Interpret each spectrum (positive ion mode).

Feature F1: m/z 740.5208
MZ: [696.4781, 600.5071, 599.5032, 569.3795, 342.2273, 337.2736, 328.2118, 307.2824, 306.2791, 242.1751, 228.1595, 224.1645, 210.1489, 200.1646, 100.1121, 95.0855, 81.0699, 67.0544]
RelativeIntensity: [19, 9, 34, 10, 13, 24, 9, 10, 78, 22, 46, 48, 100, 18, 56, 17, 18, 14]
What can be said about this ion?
[M+H]+ of PE 36:4, C41H74NO8P (rule-based lipid annotation). Elutes at 499 s.
Fragment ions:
- m/z 599.5032 C39H67O4+
- m/z 342.2273 C18H32NO5+
- m/z 337.2736 C21H37O3+
- m/z 328.2118 C17H30NO5+
- m/z 306.2791 C20H36NO+
- m/z 242.1751 C13H24NO3+
- m/z 228.1595 C12H22NO3+
- m/z 224.1645 C13H22NO2+
- m/z 210.1489 C12H20NO2+
- m/z 200.1646 C11H22NO2+
- m/z 100.1121 C6H14N+
- m/z 95.0855 C7H11+
- m/z 81.0699 C6H9+
- m/z 67.0544 C5H7+

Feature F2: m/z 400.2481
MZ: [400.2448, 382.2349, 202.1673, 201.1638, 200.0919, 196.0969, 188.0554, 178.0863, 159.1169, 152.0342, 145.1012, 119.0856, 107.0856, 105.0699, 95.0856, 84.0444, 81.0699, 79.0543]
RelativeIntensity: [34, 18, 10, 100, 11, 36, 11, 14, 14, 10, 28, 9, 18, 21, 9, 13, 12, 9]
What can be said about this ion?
Formula C24H33NO4, ion [M+H]+. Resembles Altersetin (CC=CC=CC1C=CC2CC(C)CCC2C1(C)C(O)=C1C(=O)C(C(C)O)N=C1O) but not peak for peak; possibly an isomer. The spectrum does not separate it from CC=CC=CC1C=CC2CC(C)CCC2C1(C)C(=O)c1c(O)[nH]c(C(C)O)c1O. Elutes at 504 s.
Fragment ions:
- m/z 400.2448 C24H34NO4+ precursor
- m/z 201.1638 C15H21+
- m/z 196.0969 C10H14NO3+
- m/z 178.0863 C10H12NO2+
- m/z 159.1169 C12H15+
- m/z 152.0342 C7H6NO3+
- m/z 145.1012 C11H13+
- m/z 119.0856 C9H11+
- m/z 107.0856 C8H11+
- m/z 105.0699 C8H9+
- m/z 95.0856 C7H11+
- m/z 84.0444 C4H6NO+
- m/z 81.0699 C6H9+
- m/z 79.0543 C6H7+

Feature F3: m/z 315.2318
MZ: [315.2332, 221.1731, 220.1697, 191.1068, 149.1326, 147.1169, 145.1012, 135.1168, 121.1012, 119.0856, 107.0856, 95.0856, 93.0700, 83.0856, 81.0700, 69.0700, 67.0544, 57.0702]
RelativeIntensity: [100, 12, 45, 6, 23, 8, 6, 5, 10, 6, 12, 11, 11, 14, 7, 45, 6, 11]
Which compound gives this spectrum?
The ion is C21H31O2+. Elutes at 509 s.
Fragment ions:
- m/z 315.2332 C21H31O2+ precursor
- m/z 191.1068 C12H15O2+
- m/z 149.1326 C11H17+
- m/z 147.1169 C11H15+
- m/z 145.1012 C11H13+
- m/z 135.1168 C10H15+
- m/z 121.1012 C9H13+
- m/z 119.0856 C9H11+
- m/z 107.0856 C8H11+
- m/z 95.0856 C7H11+
- m/z 93.0700 C7H9+
- m/z 83.0856 C6H11+
- m/z 81.0700 C6H9+
- m/z 69.0700 C5H9+
- m/z 67.0544 C5H7+
- m/z 57.0702 C4H9+

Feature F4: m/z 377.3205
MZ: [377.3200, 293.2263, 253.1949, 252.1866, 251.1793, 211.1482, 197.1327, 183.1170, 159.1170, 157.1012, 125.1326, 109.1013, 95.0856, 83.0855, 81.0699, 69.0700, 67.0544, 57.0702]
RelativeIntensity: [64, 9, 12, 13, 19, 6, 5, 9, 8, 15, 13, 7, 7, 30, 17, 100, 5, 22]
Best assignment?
The ion is C28H41+. Elutes at 507 s.
Fragment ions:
- m/z 377.3200 C28H41+ precursor
- m/z 293.2263 C22H29+ (C6H12 lost)
- m/z 253.1949 C19H25+
- m/z 252.1866 C19H24+•
- m/z 251.1793 C19H23+
- m/z 211.1482 C16H19+
- m/z 197.1327 C15H17+
- m/z 183.1170 C14H15+
- m/z 159.1170 C12H15+
- m/z 157.1012 C12H13+
- m/z 125.1326 C9H17+
- m/z 109.1013 C8H13+
- m/z 95.0856 C7H11+
- m/z 83.0855 C6H11+
- m/z 81.0699 C6H9+
- m/z 69.0700 C5H9+
- m/z 67.0544 C5H7+
- m/z 57.0702 C4H9+

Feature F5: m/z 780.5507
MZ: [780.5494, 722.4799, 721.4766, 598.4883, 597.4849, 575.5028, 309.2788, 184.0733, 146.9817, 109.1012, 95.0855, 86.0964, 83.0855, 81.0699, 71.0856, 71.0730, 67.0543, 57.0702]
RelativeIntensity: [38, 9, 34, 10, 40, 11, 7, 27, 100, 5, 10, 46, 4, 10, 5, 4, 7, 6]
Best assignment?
Likely formula C42H80NO8P ([M+Na]+, ion C42H80NNaO8P+). Class: Glycerophospholipids. Elutes at 504 s.
Fragment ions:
- m/z 780.5494 C42H80NNaO8P+ precursor
- m/z 721.4766 C39H71NaO8P+ (C3H9N lost)
- m/z 309.2788 C20H37O2+
- m/z 146.9817 C2H5NaO4P+
- m/z 109.1012 C8H13+
- m/z 95.0855 C7H11+
- m/z 86.0964 C5H12N+
- m/z 81.0699 C6H9+
- m/z 71.0856 C5H11+
- m/z 67.0543 C5H7+
- m/z 57.0702 C4H9+

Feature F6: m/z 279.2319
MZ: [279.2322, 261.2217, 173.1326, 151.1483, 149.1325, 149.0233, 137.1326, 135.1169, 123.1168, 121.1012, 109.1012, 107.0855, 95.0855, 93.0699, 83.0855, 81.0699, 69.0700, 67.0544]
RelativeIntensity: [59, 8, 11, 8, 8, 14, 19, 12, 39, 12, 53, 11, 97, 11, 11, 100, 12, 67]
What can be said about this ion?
The ion is C18H31O2+. Class: Fatty Acyls. Elutes at 505 s.
Fragment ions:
- m/z 279.2322 C18H31O2+ precursor
- m/z 261.2217 C18H29O+ (H2O lost)
- m/z 151.1483 C11H19+
- m/z 149.1325 C11H17+
- m/z 137.1326 C10H17+
- m/z 135.1169 C10H15+
- m/z 123.1168 C9H15+
- m/z 121.1012 C9H13+
- m/z 109.1012 C8H13+
- m/z 107.0855 C8H11+
- m/z 95.0855 C7H11+
- m/z 93.0699 C7H9+
- m/z 83.0855 C6H11+
- m/z 81.0699 C6H9+
- m/z 69.0700 C5H9+
- m/z 67.0544 C5H7+

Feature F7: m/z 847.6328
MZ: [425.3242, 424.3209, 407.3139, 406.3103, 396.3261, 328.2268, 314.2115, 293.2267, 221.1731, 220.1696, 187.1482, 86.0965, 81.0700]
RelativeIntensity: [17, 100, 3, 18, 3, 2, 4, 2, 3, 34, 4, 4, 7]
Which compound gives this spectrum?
No confident match or formula. Elutes at 509 s.

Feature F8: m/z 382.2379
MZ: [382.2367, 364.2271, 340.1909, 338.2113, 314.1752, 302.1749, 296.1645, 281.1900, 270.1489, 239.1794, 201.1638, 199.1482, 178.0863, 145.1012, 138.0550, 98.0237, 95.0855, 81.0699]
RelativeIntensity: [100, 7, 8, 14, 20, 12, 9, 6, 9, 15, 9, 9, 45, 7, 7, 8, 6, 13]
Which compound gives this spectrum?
The ion is C24H32NO3+. Elutes at 511 s.
Fragment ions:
- m/z 382.2367 C24H32NO3+ precursor
- m/z 364.2271 C24H30NO2+ (H2O lost)
- m/z 340.1909 C21H26NO3+ (C3H6 lost)
- m/z 338.2113 C22H28NO2+ (C2H4O lost)
- m/z 314.1752 C19H24NO3+ (C5H8 lost)
- m/z 302.1749 C18H24NO3+ (C6H8 lost)
- m/z 296.1645 C19H22NO2+ (C5H10O lost)
- m/z 281.1900 C20H25O+
- m/z 270.1489 C17H20NO2+
- m/z 239.1794 C18H23+
- m/z 201.1638 C15H21+
- m/z 199.1482 C15H19+
- m/z 178.0863 C10H12NO2+
- m/z 145.1012 C11H13+
- m/z 138.0550 C7H8NO2+
- m/z 98.0237 C4H4NO2+
- m/z 95.0855 C7H11+
- m/z 81.0699 C6H9+

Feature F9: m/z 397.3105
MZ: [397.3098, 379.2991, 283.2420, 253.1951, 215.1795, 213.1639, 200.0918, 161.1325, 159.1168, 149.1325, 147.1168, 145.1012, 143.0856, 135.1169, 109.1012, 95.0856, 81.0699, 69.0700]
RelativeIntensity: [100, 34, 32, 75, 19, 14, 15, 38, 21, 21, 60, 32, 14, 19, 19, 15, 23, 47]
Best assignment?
The ion is C27H41O2+. Elutes at 493 s.
Fragment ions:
- m/z 397.3098 C27H41O2+ precursor
- m/z 379.2991 C27H39O+ (H2O lost)
- m/z 283.2420 C21H31+
- m/z 253.1951 C19H25+
- m/z 215.1795 C16H23+
- m/z 213.1639 C16H21+
- m/z 161.1325 C12H17+
- m/z 159.1168 C12H15+
- m/z 149.1325 C11H17+
- m/z 147.1168 C11H15+
- m/z 145.1012 C11H13+
- m/z 143.0856 C11H11+
- m/z 135.1169 C10H15+
- m/z 109.1012 C8H13+
- m/z 95.0856 C7H11+
- m/z 81.0699 C6H9+
- m/z 69.0700 C5H9+

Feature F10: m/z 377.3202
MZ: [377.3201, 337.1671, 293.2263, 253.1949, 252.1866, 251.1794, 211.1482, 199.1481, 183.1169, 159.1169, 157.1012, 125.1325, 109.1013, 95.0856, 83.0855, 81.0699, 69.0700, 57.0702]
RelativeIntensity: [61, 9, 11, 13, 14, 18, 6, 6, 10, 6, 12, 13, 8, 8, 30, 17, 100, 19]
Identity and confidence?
The ion is C28H41+. Elutes at 492 s.
Fragment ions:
- m/z 377.3201 C28H41+ precursor
- m/z 293.2263 C22H29+ (C6H12 lost)
- m/z 253.1949 C19H25+
- m/z 252.1866 C19H24+•
- m/z 251.1794 C19H23+
- m/z 211.1482 C16H19+
- m/z 199.1481 C15H19+
- m/z 183.1169 C14H15+
- m/z 159.1169 C12H15+
- m/z 157.1012 C12H13+
- m/z 125.1325 C9H17+
- m/z 109.1013 C8H13+
- m/z 95.0856 C7H11+
- m/z 83.0855 C6H11+
- m/z 81.0699 C6H9+
- m/z 69.0700 C5H9+
- m/z 57.0702 C4H9+

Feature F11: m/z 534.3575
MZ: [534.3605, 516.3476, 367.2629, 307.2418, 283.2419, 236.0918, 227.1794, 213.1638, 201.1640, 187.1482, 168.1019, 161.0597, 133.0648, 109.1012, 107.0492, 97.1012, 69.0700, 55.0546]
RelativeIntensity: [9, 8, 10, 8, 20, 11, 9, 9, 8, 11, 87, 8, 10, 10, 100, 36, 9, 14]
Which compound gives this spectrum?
Formula only (level 4): ion C34H48NO4+; adduct uncertain. Elutes at 505 s.
Fragment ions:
- m/z 534.3605 C34H48NO4+ precursor
- m/z 516.3476 C34H46NO3+ (H2O lost)
- m/z 367.2629 C25H35O2+
- m/z 307.2418 C23H31+
- m/z 283.2419 C21H31+
- m/z 236.0918 C12H14NO4+
- m/z 227.1794 C17H23+
- m/z 213.1638 C16H21+
- m/z 201.1640 C15H21+
- m/z 187.1482 C14H19+
- m/z 168.1019 C9H14NO2+
- m/z 161.0597 C10H9O2+
- m/z 133.0648 C9H9O+
- m/z 109.1012 C8H13+
- m/z 107.0492 C7H7O+
- m/z 97.1012 C7H13+
- m/z 69.0700 C5H9+
- m/z 55.0546 C4H7+

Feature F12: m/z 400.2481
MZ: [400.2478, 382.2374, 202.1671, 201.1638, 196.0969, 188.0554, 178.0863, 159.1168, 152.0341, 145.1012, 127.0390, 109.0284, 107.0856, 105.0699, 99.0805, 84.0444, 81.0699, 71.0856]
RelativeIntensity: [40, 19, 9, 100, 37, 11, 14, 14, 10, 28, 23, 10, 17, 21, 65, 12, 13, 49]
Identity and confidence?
Level 3: C24H33NO4 | [M+H]+ | Altersetin or isomer | CC=CC=CC1C=CC2CC(C)CCC2C1(C)C(O)=C1C(=O)C(C(C)O)N=C1O The isomer CC=CC=CC1C=CC2CC(C)CCC2C1(C)C(=O)c1c(O)[nH]c(C(C)O)c1O fits about as well. Elutes at 493 s.
Fragment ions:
- m/z 400.2478 C24H34NO4+ precursor
- m/z 382.2374 C24H32NO3+ (H2O lost)
- m/z 201.1638 C15H21+
- m/z 196.0969 C10H14NO3+
- m/z 178.0863 C10H12NO2+
- m/z 159.1168 C12H15+
- m/z 152.0341 C7H6NO3+
- m/z 145.1012 C11H13+
- m/z 107.0856 C8H11+
- m/z 105.0699 C8H9+
- m/z 84.0444 C4H6NO+
- m/z 81.0699 C6H9+

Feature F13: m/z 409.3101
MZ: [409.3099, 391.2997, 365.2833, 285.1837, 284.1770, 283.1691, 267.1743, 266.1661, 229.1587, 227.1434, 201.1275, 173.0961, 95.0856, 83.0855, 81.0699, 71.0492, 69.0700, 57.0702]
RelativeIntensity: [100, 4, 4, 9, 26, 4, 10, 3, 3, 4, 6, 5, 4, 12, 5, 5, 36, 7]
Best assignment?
Tentative composition C28H41O2+. Elutes at 502 s.
Fragment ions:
- m/z 409.3099 C28H41O2+ precursor
- m/z 391.2997 C28H39O+ (H2O lost)
- m/z 365.2833 C26H37O+ (C2H4O lost)
- m/z 284.1770 C19H24O2+•
- m/z 283.1691 C19H23O2+
- m/z 267.1743 C19H23O+
- m/z 229.1587 C16H21O+
- m/z 227.1434 C16H19O+
- m/z 201.1275 C14H17O+
- m/z 173.0961 C12H13O+
- m/z 95.0856 C7H11+
- m/z 83.0855 C6H11+
- m/z 81.0699 C6H9+
- m/z 71.0492 C4H7O+
- m/z 69.0700 C5H9+
- m/z 57.0702 C4H9+

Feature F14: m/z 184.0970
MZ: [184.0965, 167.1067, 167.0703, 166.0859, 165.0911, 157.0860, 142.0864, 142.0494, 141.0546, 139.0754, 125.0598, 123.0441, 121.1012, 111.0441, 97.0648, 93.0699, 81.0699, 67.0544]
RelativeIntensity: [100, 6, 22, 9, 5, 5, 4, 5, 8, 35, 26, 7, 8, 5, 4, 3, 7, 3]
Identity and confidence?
The ion is C9H14NO3+. Possibly formed in the source. Elutes at 500 s.
Fragment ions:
- m/z 184.0965 C9H14NO3+ precursor
- m/z 167.0703 C9H11O3+ (NH3 lost)
- m/z 166.0859 C9H12NO2+ (H2O lost)
- m/z 157.0860 C8H13O3+ (HCN lost)
- m/z 142.0864 C7H12NO2+ (C2H2O lost)
- m/z 142.0494 C6H8NO3+ (C3H6 lost)
- m/z 141.0546 C7H9O3+ (C2H5N lost)
- m/z 139.0754 C8H11O2+ (CH3NO lost)
- m/z 125.0598 C7H9O2+ (C2H5NO lost)
- m/z 123.0441 C7H7O2+ (C2H7NO lost)
- m/z 111.0441 C6H7O2+ (C3H7NO lost)
- m/z 97.0648 C6H9O+ (C3H5NO2 lost)
- m/z 93.0699 C7H9+ (C2H5NO3 lost)
- m/z 81.0699 C6H9+
- m/z 67.0544 C5H7+

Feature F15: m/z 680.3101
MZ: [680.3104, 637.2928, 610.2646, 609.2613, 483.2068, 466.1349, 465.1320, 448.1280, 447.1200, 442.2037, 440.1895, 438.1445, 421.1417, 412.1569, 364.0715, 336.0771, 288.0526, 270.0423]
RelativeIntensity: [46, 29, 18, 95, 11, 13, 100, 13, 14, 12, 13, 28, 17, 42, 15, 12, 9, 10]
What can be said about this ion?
No annotation. Elutes at 510 s.

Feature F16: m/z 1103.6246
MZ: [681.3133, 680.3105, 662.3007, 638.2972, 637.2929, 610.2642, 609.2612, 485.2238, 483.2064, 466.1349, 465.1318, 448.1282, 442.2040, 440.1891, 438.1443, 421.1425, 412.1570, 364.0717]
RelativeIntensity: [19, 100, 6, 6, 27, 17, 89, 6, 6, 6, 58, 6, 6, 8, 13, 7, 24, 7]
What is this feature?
No annotation. Elutes at 511 s.

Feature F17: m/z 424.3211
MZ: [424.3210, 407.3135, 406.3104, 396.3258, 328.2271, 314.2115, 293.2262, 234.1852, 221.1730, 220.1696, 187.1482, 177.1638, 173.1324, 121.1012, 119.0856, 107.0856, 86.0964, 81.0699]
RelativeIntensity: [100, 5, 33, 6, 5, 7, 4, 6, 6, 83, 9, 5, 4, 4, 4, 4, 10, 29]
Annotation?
The ion is C28H42NO2+. Elutes at 508 s.
Fragment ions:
- m/z 424.3210 C28H42NO2+ precursor
- m/z 406.3104 C28H40NO+ (H2O lost)
- m/z 396.3258 C27H42NO+ (CO lost)
- m/z 328.2271 C21H30NO2+ (C7H12 lost)
- m/z 314.2115 C20H28NO2+
- m/z 293.2262 C22H29+
- m/z 234.1852 C15H24NO+
- m/z 220.1696 C14H22NO+
- m/z 187.1482 C14H19+
- m/z 177.1638 C13H21+
- m/z 173.1324 C13H17+
- m/z 121.1012 C9H13+
- m/z 119.0856 C9H11+
- m/z 107.0856 C8H11+
- m/z 86.0964 C5H12N+
- m/z 81.0699 C6H9+

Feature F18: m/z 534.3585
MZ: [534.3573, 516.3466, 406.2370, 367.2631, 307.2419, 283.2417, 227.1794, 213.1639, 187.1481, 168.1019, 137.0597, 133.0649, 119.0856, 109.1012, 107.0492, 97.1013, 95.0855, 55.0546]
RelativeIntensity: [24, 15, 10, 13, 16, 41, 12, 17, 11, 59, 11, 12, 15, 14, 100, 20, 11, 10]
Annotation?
The ion is best explained as C34H48NO4+. Elutes at 492 s.
Fragment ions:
- m/z 534.3573 C34H48NO4+ precursor
- m/z 516.3466 C34H46NO3+ (H2O lost)
- m/z 406.2370 C26H32NO3+
- m/z 367.2631 C25H35O2+
- m/z 307.2419 C23H31+
- m/z 283.2417 C21H31+
- m/z 227.1794 C17H23+
- m/z 213.1639 C16H21+
- m/z 187.1481 C14H19+
- m/z 168.1019 C9H14NO2+
- m/z 137.0597 C8H9O2+
- m/z 133.0649 C9H9O+
- m/z 119.0856 C9H11+
- m/z 109.1012 C8H13+
- m/z 107.0492 C7H7O+
- m/z 97.1013 C7H13+
- m/z 95.0855 C7H11+
- m/z 55.0546 C4H7+

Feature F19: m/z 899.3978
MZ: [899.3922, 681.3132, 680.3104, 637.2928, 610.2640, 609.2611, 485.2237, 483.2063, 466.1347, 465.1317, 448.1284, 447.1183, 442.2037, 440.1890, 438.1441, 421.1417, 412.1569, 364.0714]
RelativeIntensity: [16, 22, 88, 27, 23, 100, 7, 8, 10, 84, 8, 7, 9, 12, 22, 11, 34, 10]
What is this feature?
No annotation. Elutes at 505 s.

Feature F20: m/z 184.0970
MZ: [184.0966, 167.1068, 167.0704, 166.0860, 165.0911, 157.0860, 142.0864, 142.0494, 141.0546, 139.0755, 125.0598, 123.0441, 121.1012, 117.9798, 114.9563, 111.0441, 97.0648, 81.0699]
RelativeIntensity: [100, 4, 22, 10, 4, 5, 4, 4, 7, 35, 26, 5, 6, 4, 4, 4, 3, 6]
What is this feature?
Likely formula C9H13NO3 ([M+H]+, ion C9H14NO3+). Elutes at 511 s.
Chance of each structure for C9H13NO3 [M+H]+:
- 3-Aipta, CC(=O)C1=C(O)C(C(C)C)NC1=O (0.20)
- other (0.80)
Fragment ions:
- m/z 184.0966 C9H14NO3+ precursor
- m/z 167.0704 C9H11O3+ (NH3 lost)
- m/z 166.0860 C9H12NO2+ (H2O lost)
- m/z 157.0860 C8H13O3+ (HCN lost)
- m/z 142.0864 C7H12NO2+ (C2H2O lost)
- m/z 142.0494 C6H8NO3+ (C3H6 lost)
- m/z 141.0546 C7H9O3+ (C2H5N lost)
- m/z 139.0755 C8H11O2+ (CH3NO lost)
- m/z 125.0598 C7H9O2+ (C2H5NO lost)
- m/z 123.0441 C7H7O2+ (C2H7NO lost)
- m/z 111.0441 C6H7O2+ (C3H7NO lost)
- m/z 97.0648 C6H9O+ (C3H5NO2 lost)
- m/z 81.0699 C6H9+

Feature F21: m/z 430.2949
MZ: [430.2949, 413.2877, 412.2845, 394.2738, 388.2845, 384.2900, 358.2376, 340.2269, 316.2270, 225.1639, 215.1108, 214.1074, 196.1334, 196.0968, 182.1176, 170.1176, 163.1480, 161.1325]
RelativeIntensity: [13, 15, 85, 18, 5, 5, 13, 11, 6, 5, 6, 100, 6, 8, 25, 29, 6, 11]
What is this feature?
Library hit: C1=CC(C2(C)OC2C)C(C(=O)c2c(O)c(C(C)CC)n(C)c2O)C2C(C)CC(C)CC12; C26H39NO4; [M+H]+. A positional isomer or stereoisomer could give the same spectrum. Elutes at 504 s.
Fragment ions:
- m/z 430.2949 C26H40NO4+ precursor
- m/z 412.2845 C26H38NO3+ (H2O lost)
- m/z 394.2738 C26H36NO2+ (2 H2O lost)
- m/z 388.2845 C24H38NO3+ (C2H2O lost)
- m/z 384.2900 C25H38NO2+ (CH2O2 lost)
- m/z 358.2376 C22H32NO3+ from *C1C=CC2CC(C)CC(C)C2C1C(=O)c1c(O)c(C(C)CC)n(C)c1O
- m/z 340.2269 C22H30NO2+ (C4H10O2 lost)
- m/z 316.2270 C20H30NO2+
- m/z 225.1639 C17H21+
- m/z 214.1074 C10H16NO4+
- m/z 196.1334 C11H18NO2+
- m/z 196.0968 C10H14NO3+ from *C(=O)c1c(O)c(C(C)CC)n(C)c1O
- m/z 182.1176 C10H16NO2+
- m/z 170.1176 C9H16NO2+ from *c1c(O)c(C(C)CC)n(C)c1O
- m/z 163.1480 C12H19+
- m/z 161.1325 C12H17+

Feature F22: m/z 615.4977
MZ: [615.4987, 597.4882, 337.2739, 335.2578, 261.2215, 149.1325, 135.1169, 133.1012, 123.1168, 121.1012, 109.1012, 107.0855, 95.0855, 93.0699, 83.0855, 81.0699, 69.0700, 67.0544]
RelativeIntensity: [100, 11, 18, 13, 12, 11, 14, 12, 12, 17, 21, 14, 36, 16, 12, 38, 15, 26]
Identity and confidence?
The ion is C39H67O5+. Class: Glycerolipids. Elutes at 506 s.
Fragment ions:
- m/z 615.4987 C39H67O5+ precursor
- m/z 597.4882 C39H65O4+ (H2O lost)
- m/z 337.2739 C21H37O3+
- m/z 335.2578 C21H35O3+
- m/z 261.2215 C18H29O+
- m/z 149.1325 C11H17+
- m/z 135.1169 C10H15+
- m/z 133.1012 C10H13+
- m/z 123.1168 C9H15+
- m/z 121.1012 C9H13+
- m/z 109.1012 C8H13+
- m/z 107.0855 C8H11+
- m/z 95.0855 C7H11+
- m/z 93.0699 C7H9+
- m/z 83.0855 C6H11+
- m/z 81.0699 C6H9+
- m/z 69.0700 C5H9+
- m/z 67.0544 C5H7+

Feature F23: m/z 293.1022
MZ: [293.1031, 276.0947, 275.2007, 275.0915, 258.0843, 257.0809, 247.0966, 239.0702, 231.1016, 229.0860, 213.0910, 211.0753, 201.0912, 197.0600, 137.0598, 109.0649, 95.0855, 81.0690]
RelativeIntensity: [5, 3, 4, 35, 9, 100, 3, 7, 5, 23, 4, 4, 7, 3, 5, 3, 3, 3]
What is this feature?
C15H16O6, seen as [M+H]+; assigned to Altenuene, COc1cc(O)c2c(c1)C1=CC(O)C(O)CC1(C)OC2=O. Elutes at 498 s.
Chance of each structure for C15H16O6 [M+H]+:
- Altenuene, COc1cc(O)c2c(c1)C1=CC(O)C(O)CC1(C)OC2=O (0.92)
- other (0.08)
Fragment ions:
- m/z 293.1031 C15H17O6+ precursor
- m/z 275.0915 C15H15O5+ (H2O lost)
- m/z 257.0809 C15H13O4+ (2 H2O lost)
- m/z 239.0702 C15H11O3+ (3 H2O lost)
- m/z 231.1016 C14H15O3+ (CH2O3 lost)
- m/z 229.0860 C14H13O3+ (CH2O2 + H2O lost)
- m/z 213.0910 C14H13O2+ (CH4O4 lost)
- m/z 211.0753 C14H11O2+ (CH6O4 lost)
- m/z 201.0912 C13H13O2+ (C2H4O4 lost)
- m/z 137.0598 C8H9O2+

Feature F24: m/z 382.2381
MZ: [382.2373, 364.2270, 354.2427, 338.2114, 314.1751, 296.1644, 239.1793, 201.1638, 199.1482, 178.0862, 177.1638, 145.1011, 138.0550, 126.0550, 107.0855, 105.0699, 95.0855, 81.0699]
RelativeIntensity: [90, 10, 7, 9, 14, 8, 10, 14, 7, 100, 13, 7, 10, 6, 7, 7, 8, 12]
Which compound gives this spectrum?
The ion is C24H32NO3+. Elutes at 501 s.
Fragment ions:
- m/z 382.2373 C24H32NO3+ precursor
- m/z 364.2270 C24H30NO2+ (H2O lost)
- m/z 354.2427 C23H32NO2+ (CO lost)
- m/z 338.2114 C22H28NO2+ (C2H4O lost)
- m/z 314.1751 C19H24NO3+ (C5H8 lost)
- m/z 296.1644 C19H22NO2+ (C5H10O lost)
- m/z 239.1793 C18H23+
- m/z 201.1638 C15H21+
- m/z 199.1482 C15H19+
- m/z 178.0862 C10H12NO2+
- m/z 177.1638 C13H21+
- m/z 145.1011 C11H13+
- m/z 138.0550 C7H8NO2+
- m/z 126.0550 C6H8NO2+
- m/z 107.0855 C8H11+
- m/z 105.0699 C8H9+
- m/z 95.0855 C7H11+
- m/z 81.0699 C6H9+

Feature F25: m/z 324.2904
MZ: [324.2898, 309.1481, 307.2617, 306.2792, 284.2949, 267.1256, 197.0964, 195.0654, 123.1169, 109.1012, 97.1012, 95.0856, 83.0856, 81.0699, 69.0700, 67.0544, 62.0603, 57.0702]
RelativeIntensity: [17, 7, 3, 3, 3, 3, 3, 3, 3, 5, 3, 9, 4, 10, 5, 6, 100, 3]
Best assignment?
[M+H]+ of NAE 18:2, C20H37NO2. Elutes at 497 s.
Fragment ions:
- m/z 324.2898 C20H38NO2+ precursor
- m/z 109.1012 C8H13+
- m/z 95.0856 C7H11+
- m/z 83.0856 C6H11+
- m/z 81.0699 C6H9+
- m/z 69.0700 C5H9+
- m/z 67.0544 C5H7+
- m/z 62.0603 C2H8NO+

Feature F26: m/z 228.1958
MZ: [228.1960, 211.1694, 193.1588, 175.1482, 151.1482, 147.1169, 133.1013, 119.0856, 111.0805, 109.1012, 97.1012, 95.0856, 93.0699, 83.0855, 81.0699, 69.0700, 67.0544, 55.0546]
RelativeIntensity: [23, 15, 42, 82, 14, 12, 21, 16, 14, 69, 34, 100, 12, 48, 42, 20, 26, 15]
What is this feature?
The ion is C13H26NO2+. Class: Fatty Acyls. Elutes at 501 s.
Fragment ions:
- m/z 228.1960 C13H26NO2+ precursor
- m/z 211.1694 C13H23O2+ (NH3 lost)
- m/z 193.1588 C13H21O+ (H2O + NH3 lost)
- m/z 175.1482 C13H19+ (2 H2O + NH3 lost)
- m/z 151.1482 C11H19+ (C2H7NO2 lost)
- m/z 147.1169 C11H15+ (C2H11NO2 lost)
- m/z 133.1013 C10H13+ (C3H13NO2 lost)
- m/z 119.0856 C9H11+
- m/z 111.0805 C7H11O+
- m/z 109.1012 C8H13+
- m/z 97.1012 C7H13+
- m/z 95.0856 C7H11+
- m/z 93.0699 C7H9+
- m/z 83.0855 C6H11+
- m/z 81.0699 C6H9+
- m/z 69.0700 C5H9+
- m/z 67.0544 C5H7+
- m/z 55.0546 C4H7+

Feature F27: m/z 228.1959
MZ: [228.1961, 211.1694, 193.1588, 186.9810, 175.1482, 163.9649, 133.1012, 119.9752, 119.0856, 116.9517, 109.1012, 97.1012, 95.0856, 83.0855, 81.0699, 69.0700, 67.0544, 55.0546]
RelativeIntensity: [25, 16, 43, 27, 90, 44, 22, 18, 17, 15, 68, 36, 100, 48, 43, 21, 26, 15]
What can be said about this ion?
The ion is C13H26NO2+. Class: Fatty Acyls. Elutes at 511 s.
Fragment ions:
- m/z 228.1961 C13H26NO2+ precursor
- m/z 211.1694 C13H23O2+ (NH3 lost)
- m/z 193.1588 C13H21O+ (H2O + NH3 lost)
- m/z 175.1482 C13H19+ (2 H2O + NH3 lost)
- m/z 133.1012 C10H13+ (C3H13NO2 lost)
- m/z 119.0856 C9H11+
- m/z 109.1012 C8H13+
- m/z 97.1012 C7H13+
- m/z 95.0856 C7H11+
- m/z 83.0855 C6H11+
- m/z 81.0699 C6H9+
- m/z 69.0700 C5H9+
- m/z 67.0544 C5H7+
- m/z 55.0546 C4H7+

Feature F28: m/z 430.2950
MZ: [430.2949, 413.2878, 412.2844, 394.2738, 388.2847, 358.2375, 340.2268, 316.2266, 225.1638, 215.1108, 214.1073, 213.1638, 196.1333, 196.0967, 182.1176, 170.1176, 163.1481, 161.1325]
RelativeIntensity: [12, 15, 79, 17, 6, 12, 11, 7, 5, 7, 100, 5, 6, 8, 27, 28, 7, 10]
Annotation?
C26H39NO4, [M+H]+, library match (level 2). SMILES CC1CC(C)C2C(C=CC(C3(C)OC3C)C2C(=O)c2c(O)c(C(C)CC)n(C)c2O)C1. Elutes at 493 s.
Fragment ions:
- m/z 430.2949 C26H40NO4+ precursor
- m/z 412.2844 C26H38NO3+ (H2O lost)
- m/z 394.2738 C26H36NO2+ (2 H2O lost)
- m/z 388.2847 C24H38NO3+ (C2H2O lost)
- m/z 358.2375 C22H32NO3+ from *C1C=CC2CC(C)CC(C)C2C1C(=O)c1c(O)c(C(C)CC)n(C)c1O
- m/z 340.2268 C22H30NO2+ (C4H10O2 lost)
- m/z 316.2266 C20H30NO2+
- m/z 225.1638 C17H21+
- m/z 214.1073 C10H16NO4+
- m/z 213.1638 C16H21+
- m/z 196.1333 C11H18NO2+
- m/z 196.0967 C10H14NO3+ from *C(=O)c1c(O)c(C(C)CC)n(C)c1O
- m/z 182.1176 C10H16NO2+
- m/z 170.1176 C9H16NO2+ from *c1c(O)c(C(C)CC)n(C)c1O
- m/z 163.1481 C12H19+
- m/z 161.1325 C12H17+

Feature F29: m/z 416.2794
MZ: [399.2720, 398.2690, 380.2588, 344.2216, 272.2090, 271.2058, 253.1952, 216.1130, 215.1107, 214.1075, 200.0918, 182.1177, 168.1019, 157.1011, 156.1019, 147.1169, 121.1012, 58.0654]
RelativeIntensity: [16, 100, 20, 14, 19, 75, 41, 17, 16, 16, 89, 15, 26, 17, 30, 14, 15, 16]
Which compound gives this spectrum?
Likely formula C25H37NO4 ([M+H]+, ion C25H38NO4+). Elutes at 495 s.
Chance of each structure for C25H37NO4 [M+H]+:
- CC1CC(C)C2C(C=CC(C3(C)OC3C)C2C(=O)C2=C(O)C(C(C)C)N(C)C2=O)C1 (0.35)
- other (0.65)
Fragment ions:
- m/z 398.2690 C25H36NO3+ (H2O lost)
- m/z 380.2588 C25H34NO2+ (2 H2O lost)
- m/z 344.2216 C21H30NO3+ (C4H8O lost)
- m/z 271.2058 C19H27O+
- m/z 253.1952 C19H25+
- m/z 214.1075 C10H16NO4+
- m/z 200.0918 C9H14NO4+
- m/z 182.1177 C10H16NO2+
- m/z 168.1019 C9H14NO2+
- m/z 157.1011 C12H13+
- m/z 156.1019 C8H14NO2+
- m/z 147.1169 C11H15+
- m/z 121.1012 C9H13+
- m/z 58.0654 C3H8N+

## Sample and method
Acquired on: Q Exactive
Run type: pooled QC
Method: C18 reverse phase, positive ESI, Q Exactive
Data set: Chemical and Genetic Fungal Diversity
Keywords: LCMS, ALTERNARIA
